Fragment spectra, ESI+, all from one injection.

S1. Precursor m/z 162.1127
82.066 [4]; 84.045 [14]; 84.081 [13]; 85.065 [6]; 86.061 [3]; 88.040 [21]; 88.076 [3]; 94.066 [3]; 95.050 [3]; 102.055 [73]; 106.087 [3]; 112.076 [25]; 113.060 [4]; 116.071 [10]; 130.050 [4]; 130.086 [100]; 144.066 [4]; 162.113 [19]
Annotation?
Composition C7H16NO3+; not identified further. Retention 0.6 min.
Assigned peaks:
- 84.045: C4H6NO+ (C3H10O2 lost)
- 84.081: C5H10N+ (C2H6O3 lost)
- 85.065: C5H9O+ (C2H7NO2 lost)
- 88.040: C3H6NO2+ (C4H10O lost)
- 102.055: C4H8NO2+ (C3H8O lost)
- 112.076: C6H10NO+ (CH6O2 lost)
- 116.071: C5H10NO2+ (C2H6O lost)
- 130.086: C6H12NO2+ (CH4O lost)
- 162.113: C7H16NO3+ (precursor)

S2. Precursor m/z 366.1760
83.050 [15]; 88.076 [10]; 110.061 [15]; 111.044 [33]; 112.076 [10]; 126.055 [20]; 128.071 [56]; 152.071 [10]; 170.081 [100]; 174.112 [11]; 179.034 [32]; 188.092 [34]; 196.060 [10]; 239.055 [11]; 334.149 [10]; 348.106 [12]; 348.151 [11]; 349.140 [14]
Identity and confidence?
Ion C15H28NO9+, likely [M+H]+ of C15H27NO9; structure open. Retention 2.0 min.
Assigned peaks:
- 83.050: C5H7O+
- 88.076: C4H10NO+
- 110.061: C6H8NO+
- 111.044: C6H7O2+
- 112.076: C6H10NO+
- 126.055: C6H8NO2+
- 128.071: C6H10NO2+
- 152.071: C8H10NO2+
- 170.081: C8H12NO3+
- 174.112: C8H16NO3+
- 179.034: C9H7O4+
- 188.092: C8H14NO4+
- 196.060: C9H10NO4+

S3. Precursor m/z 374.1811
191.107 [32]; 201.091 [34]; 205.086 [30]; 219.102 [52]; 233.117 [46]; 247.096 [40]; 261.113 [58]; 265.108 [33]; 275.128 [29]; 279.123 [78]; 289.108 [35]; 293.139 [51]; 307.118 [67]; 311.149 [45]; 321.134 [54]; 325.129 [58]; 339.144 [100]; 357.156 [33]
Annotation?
Ion C17H28NO8+, likely [M+NH4]+ of C17H24O8; structure open. Retention 5.7 min.
Assigned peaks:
- 191.107: C12H15O2+
- 201.091: C13H13O2+
- 205.086: C12H13O3+
- 233.117: C14H17O3+
- 247.096: C14H15O4+
- 261.113: C15H17O4+
- 265.108: C14H17O5+
- 275.128: C16H19O4+ (CH9NO4 lost)
- 279.123: C15H19O5+ (C2H9NO3 lost)
- 289.108: C16H17O5+ (CH11NO3 lost)
- 293.139: C16H21O5+ (CH7NO3 lost)
- 307.118: C16H19O6+ (CH9NO2 lost)
- 311.149: C16H23O6+ (CH5NO2 lost)
- 321.134: C17H21O6+ (2 H2O + NH3 lost)
- 325.129: C16H21O7+ (CH7NO lost)
- 339.144: C17H23O7+ (H2O + NH3 lost)
- 357.156: C17H25O8+ (NH3 lost)

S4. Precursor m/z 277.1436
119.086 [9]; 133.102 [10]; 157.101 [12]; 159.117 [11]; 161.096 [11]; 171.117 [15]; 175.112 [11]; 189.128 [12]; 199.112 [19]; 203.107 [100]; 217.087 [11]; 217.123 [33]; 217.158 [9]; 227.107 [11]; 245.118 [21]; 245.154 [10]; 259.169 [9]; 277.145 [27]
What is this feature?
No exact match. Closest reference: 9-(hydroxymethyl)-3,6-dimethyl-3,3a,4,5,9a,9b-hexahydroazuleno[4,5-b]furan-2,7-dione, CC1=C2C(=O)C=C(CO)C2C2OC(=O)C(C)C2CC1 ([M+H]+ 263.1278), shifted by +14.0157 (+CH2). 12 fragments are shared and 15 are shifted. Formula C16H20O4, [M+H]+. The formula is firmer than the structure. Retention 9.6 min.
Assigned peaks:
- 119.086: C9H11+
- 133.102: C10H13+
- 157.101: C12H13+
- 159.117: C12H15+
- 161.096: C11H13O+
- 171.117: C13H15+
- 175.112: C12H15O+
- 189.128: C13H17O+ (C3H4O3 lost)
- 199.112: C14H15O+ (C2H6O3 lost)
- 203.107: C13H15O2+ (C3H6O2 lost)
- 217.087: C13H13O3+ (C3H8O lost)
- 217.123: C14H17O2+ (C2H4O2 lost)
- 227.107: C15H15O2+ (CH6O2 lost)
- 245.118: C15H17O3+ (CH4O lost)
- 277.145: C16H21O4+ (precursor)

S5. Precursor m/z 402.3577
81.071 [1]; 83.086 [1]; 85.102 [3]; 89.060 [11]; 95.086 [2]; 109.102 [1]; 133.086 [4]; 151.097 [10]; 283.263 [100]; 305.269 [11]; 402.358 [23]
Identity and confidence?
Tentative composition C23H48NO4+. Retention 10.3 min.
Assigned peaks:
- 151.097: C6H15O4+
- 283.263: C18H35O2+
- 305.269: C17H37O4+ (C6H11N lost)
- 402.358: C23H48NO4+ (precursor)

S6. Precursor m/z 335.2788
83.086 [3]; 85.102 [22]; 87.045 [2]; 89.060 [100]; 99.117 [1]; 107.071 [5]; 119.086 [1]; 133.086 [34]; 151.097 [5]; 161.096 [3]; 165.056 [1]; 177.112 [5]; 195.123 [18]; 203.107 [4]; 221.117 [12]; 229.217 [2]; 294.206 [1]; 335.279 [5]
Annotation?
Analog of Tetraethyleneglycol monobutyl ether (CCCCOCCOCCOCCOCCO); mass difference +84.0939, +C6H12. 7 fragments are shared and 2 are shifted. Likely C18H38O5, observed as [M+H]+. Treat the relationship as a lead only. Retention 10.3 min.
Assigned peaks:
- 83.086: C6H11+
- 87.045: C4H7O2+
- 107.071: C4H11O3+
- 151.097: C6H15O4+
- 195.123: C8H19O5+
- 229.217: C14H29O2+
- 335.279: C18H39O5+ (precursor)

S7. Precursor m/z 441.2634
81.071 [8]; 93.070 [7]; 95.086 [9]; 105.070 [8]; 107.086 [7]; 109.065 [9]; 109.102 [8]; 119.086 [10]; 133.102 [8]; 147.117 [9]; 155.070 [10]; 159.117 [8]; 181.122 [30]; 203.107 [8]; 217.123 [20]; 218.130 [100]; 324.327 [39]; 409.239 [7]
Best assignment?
Composition C27H37O5+; not identified further. Retention 10.9 min.
Assigned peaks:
- 81.071: C6H9+
- 93.070: C7H9+
- 95.086: C7H11+
- 105.070: C8H9+
- 107.086: C8H11+
- 109.065: C7H9O+
- 109.102: C8H13+
- 119.086: C9H11+
- 133.102: C10H13+
- 147.117: C11H15+
- 155.070: C8H11O3+
- 159.117: C12H15+
- 181.122: C11H17O2+
- 203.107: C13H15O2+
- 217.123: C14H17O2+
- 218.130: C14H18O2+•
- 409.239: C26H33O4+ (CH4O lost)

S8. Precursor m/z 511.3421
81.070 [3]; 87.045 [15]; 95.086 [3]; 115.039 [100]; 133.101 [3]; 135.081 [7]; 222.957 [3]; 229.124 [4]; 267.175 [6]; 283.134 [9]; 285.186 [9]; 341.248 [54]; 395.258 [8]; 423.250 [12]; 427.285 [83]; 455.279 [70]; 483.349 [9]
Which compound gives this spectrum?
Composition C32H47O5+; not identified further. Retention 11.6 min.
Assigned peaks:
- 87.045: C4H7O2+
- 115.039: C5H7O3+
- 135.081: C9H11O+
- 229.124: C15H17O2+
- 267.175: C19H23O+
- 283.134: C18H19O3+
- 285.186: C19H25O2+
- 341.248: C23H33O2+
- 427.285: C27H39O4+ (C5H8O lost)
- 483.349: C31H47O4+ (CO lost)

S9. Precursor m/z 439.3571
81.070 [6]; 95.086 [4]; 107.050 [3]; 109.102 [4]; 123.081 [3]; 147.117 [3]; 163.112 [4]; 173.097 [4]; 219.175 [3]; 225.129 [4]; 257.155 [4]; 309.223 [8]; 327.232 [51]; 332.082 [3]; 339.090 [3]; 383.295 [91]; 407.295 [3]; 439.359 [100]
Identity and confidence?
Composition C30H47O2+; not identified further. Retention 11.7 min.
Assigned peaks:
- 81.070: C6H9+
- 95.086: C7H11+
- 109.102: C8H13+
- 163.112: C11H15O+
- 257.155: C17H21O2+
- 309.223: C22H29O+
- 327.232: C22H31O2+
- 383.295: C26H39O2+ (C4H8 lost)
- 439.359: C30H47O2+ (precursor)
Ranked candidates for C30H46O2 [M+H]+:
- Cc1c(C(C)(C)C)cc(C(C)(C)C)c(O)c1-c1c(C)c(C(C)(C)C)cc(C(C)(C)C)c1O, p=12%
- CC(C)(C)c1cc(CCc2cc(C(C)(C)C)c(O)c(C(C)(C)C)c2)cc(C(C)(C)C)c1O, p=5%
- CCCCCc1cc(O)c(-c2c(O)cc(CCCCC)cc2C(C)(C)C)c(C(C)(C)C)c1, p=4%
- none of these, p=79%

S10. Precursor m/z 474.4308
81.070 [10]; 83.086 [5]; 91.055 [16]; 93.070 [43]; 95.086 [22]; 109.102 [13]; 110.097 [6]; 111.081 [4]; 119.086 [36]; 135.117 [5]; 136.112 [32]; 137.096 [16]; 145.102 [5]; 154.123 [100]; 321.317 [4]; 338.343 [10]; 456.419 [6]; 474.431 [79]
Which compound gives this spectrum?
Tentative composition C31H56NO2+. Retention 12.8 min.
Assigned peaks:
- 81.070: C6H9+
- 83.086: C6H11+
- 91.055: C7H7+
- 93.070: C7H9+
- 95.086: C7H11+
- 109.102: C8H13+
- 110.097: C7H12N+
- 111.081: C7H11O+
- 119.086: C9H11+
- 135.117: C10H15+
- 136.112: C9H14N+
- 137.096: C9H13O+
- 145.102: C11H13+
- 154.123: C9H16NO+
- 338.343: C22H44NO+
- 474.431: C31H56NO2+ (precursor)

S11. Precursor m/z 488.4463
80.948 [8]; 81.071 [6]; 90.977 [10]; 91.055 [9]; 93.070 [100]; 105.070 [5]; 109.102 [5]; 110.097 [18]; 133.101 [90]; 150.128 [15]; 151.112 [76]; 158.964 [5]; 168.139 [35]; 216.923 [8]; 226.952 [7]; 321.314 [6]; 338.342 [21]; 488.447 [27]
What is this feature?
Composition C32H58NO2+; not identified further. Retention 13.0 min.
Assigned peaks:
- 81.071: C6H9+
- 91.055: C7H7+
- 93.070: C7H9+
- 105.070: C8H9+
- 109.102: C8H13+
- 110.097: C7H12N+
- 133.101: C10H13+
- 150.128: C10H16N+
- 151.112: C10H15O+
- 168.139: C10H18NO+
- 488.447: C32H58NO2+ (precursor)

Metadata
Source given for the study: environmental samples
Mass spectrometer: Q Exactive
Preparation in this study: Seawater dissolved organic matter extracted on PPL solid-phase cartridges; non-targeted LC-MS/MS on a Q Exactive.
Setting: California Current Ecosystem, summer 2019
Extract: PPL solid-phase extraction
Material: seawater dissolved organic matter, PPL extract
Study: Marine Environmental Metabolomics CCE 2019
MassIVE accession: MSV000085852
